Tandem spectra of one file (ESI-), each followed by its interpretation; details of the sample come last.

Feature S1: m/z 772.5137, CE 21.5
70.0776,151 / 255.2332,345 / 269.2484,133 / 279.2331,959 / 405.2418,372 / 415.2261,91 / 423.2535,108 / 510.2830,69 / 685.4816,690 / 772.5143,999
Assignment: PS 17:0_18:2, C41H76NO10P, [M-H]-; phosphatidylserine by its class-specific fragments. Retention time: 12.7 min.
Peak formulas, by exact mass: m/z 772.5143 C41H75NO10P- precursor; m/z 685.4816 C38H70O8P- (loss of C3H5NO2); m/z 510.2830 C23H45NO9P-; m/z 423.2535 C27H35O4-; m/z 415.2261 C21H36O6P-; m/z 405.2418 C20H38O6P-; m/z 279.2331 C18H31O2-; m/z 269.2484 C17H33O2-; m/z 255.2332 C16H31O2-

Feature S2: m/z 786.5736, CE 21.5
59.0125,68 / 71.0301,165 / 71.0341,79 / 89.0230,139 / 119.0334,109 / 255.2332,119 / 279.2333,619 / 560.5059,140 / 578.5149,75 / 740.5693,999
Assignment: Ion formula C43H80NO11-; adduct and structure open. Likely class: Sphingolipids. Confidence 0.95. Retention time: 13.3 min.
Peak formulas, by exact mass: m/z 740.5693 C42H78NO9- (loss of CH2O2); m/z 578.5149 C36H68NO4-; m/z 560.5059 C36H66NO3-; m/z 279.2333 C18H31O2-; m/z 255.2332 C16H31O2-

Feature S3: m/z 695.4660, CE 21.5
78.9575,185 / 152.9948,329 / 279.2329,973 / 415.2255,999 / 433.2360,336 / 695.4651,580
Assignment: PA 18:2_18:2, C39H69O8P, [M-H]-; phosphatidic acid by its class-specific fragments. Retention time: 12.6 min.
Peak formulas, by exact mass: m/z 695.4651 C39H68O8P- precursor; m/z 433.2360 C21H38O7P-; m/z 415.2255 C21H36O6P-; m/z 279.2329 C18H31O2-

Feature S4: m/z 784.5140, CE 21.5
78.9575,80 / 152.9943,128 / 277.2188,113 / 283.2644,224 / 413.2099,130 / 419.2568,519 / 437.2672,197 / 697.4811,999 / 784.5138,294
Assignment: Level 3: PS 18:0_18:3 | C42H76NO10P | [M-H]-. Double-bond positions are not determined. Retention time: 12.7 min.
Peak formulas, by exact mass: m/z 784.5138 C42H75NO10P- precursor; m/z 697.4811 C39H70O8P- (loss of C3H5NO2); m/z 437.2672 C21H42O7P-; m/z 419.2568 C21H40O6P-; m/z 413.2099 C21H34O6P-; m/z 283.2644 C18H35O2-

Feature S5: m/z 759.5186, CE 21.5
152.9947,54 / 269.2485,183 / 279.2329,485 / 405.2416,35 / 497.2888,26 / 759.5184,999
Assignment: Fragments are those of a phosphatidylglycerol (or its isomer BMP). Mass fits PG 17:0_18:2, C41H77O10P, as [M-H]-. Retention time: 13.0 min.
Peak formulas, by exact mass: m/z 759.5184 C41H76O10P- precursor; m/z 497.2888 C23H46O9P-; m/z 405.2416 C20H38O6P-; m/z 279.2329 C18H31O2-; m/z 269.2485 C17H33O2-

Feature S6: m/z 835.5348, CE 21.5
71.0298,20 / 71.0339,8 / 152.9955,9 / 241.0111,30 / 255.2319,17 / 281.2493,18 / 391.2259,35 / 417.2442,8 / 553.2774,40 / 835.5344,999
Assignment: Head-group and chain ions give phosphatidylinositol: PI 16:0_18:1, C43H81O13P, [M-H]-. Retention time: 13.2 min.
Peak formulas, by exact mass: m/z 835.5344 C43H80O13P- precursor; m/z 553.2774 C25H46O11P-; m/z 417.2442 C28H33O3-; m/z 391.2259 C19H36O6P-; m/z 281.2493 C18H33O2-; m/z 255.2319 C16H31O2-; m/z 241.0111 C6H10O8P-; m/z 152.9955 C3H6O5P-

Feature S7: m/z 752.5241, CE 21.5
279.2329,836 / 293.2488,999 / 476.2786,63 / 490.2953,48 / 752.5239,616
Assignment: Level 3: PE 18:2_19:2 | C42H76NO8P | [M-H]-. Retention time: 12.8 min.
Peak formulas, by exact mass: m/z 752.5239 C42H75NO8P- precursor; m/z 476.2786 C23H43NO7P-; m/z 293.2488 C19H33O2-; m/z 279.2329 C18H31O2-

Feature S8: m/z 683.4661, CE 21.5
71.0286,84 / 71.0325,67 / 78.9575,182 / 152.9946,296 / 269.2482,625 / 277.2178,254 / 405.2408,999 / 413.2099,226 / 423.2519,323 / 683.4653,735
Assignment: Level 3: PA 17:0_18:3 | C38H69O8P | [M-H]-. Retention time: 12.7 min.
Peak formulas, by exact mass: m/z 683.4653 C38H68O8P- precursor; m/z 423.2519 C20H40O7P-; m/z 413.2099 C21H34O6P-; m/z 405.2408 C20H38O6P-; m/z 277.2178 C18H29O2-; m/z 269.2482 C17H33O2-

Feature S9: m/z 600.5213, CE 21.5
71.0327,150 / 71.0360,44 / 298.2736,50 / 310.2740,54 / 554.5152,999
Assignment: Ion formula C35H70NO6-; adduct and structure open. Likely class: Sphingolipids. Confidence 0.99. Retention time: 13.2 min.
Peak formulas, by exact mass: m/z 554.5152 C34H68NO4- (loss of CH2O2); m/z 310.2740 C19H36NO2-

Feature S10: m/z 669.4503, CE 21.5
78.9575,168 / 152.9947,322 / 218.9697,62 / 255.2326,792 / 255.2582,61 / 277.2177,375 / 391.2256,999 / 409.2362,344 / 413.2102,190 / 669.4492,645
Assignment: Lipid: PA 16:0_18:3 (C37H67O8P, [M-H]-). Retention time: 12.6 min.
Peak formulas, by exact mass: m/z 669.4492 C37H66O8P- precursor; m/z 413.2102 C21H34O6P-; m/z 409.2362 C19H38O7P-; m/z 391.2256 C19H36O6P-; m/z 277.2177 C18H29O2-; m/z 255.2326 C16H31O2-; m/z 218.9697 C6H4O7P-

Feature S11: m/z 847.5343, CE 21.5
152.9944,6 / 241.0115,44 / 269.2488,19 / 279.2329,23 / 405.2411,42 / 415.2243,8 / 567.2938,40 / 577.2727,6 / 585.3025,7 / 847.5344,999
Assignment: phosphatidylinositol; PI 17:0_18:2; C44H81O13P; [M-H]-. Retention time: 12.5 min.
Peak formulas, by exact mass: m/z 847.5344 C44H80O13P- precursor; m/z 567.2938 C26H48O11P-; m/z 415.2243 C21H36O6P-; m/z 405.2411 C20H38O6P-; m/z 279.2329 C18H31O2-; m/z 269.2488 C17H33O2-; m/z 241.0115 C6H10O8P-

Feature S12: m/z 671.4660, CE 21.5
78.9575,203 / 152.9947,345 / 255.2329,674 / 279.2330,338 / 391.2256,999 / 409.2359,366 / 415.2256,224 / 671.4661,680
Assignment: [M-H]- of PA 16:0_18:2, C37H69O8P (rule-based lipid annotation). Retention time: 13.3 min.
Peak formulas, by exact mass: m/z 671.4661 C37H68O8P- precursor; m/z 415.2256 C21H36O6P-; m/z 409.2359 C19H38O7P-; m/z 391.2256 C19H36O6P-; m/z 279.2330 C18H31O2-; m/z 255.2329 C16H31O2-

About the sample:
Source: Solanum lycopersicum
MS platform: Thermo Q Exactive Plus Orbitrap
Study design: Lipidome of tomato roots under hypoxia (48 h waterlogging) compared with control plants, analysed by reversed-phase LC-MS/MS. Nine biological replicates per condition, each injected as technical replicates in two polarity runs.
Sample: material: roots; method: C30 reversed phase, negative mode; strain: Moneymaker; treatment: control (no waterlogging); extract: isopropanol/chloroform/methanol lipid extraction
Title: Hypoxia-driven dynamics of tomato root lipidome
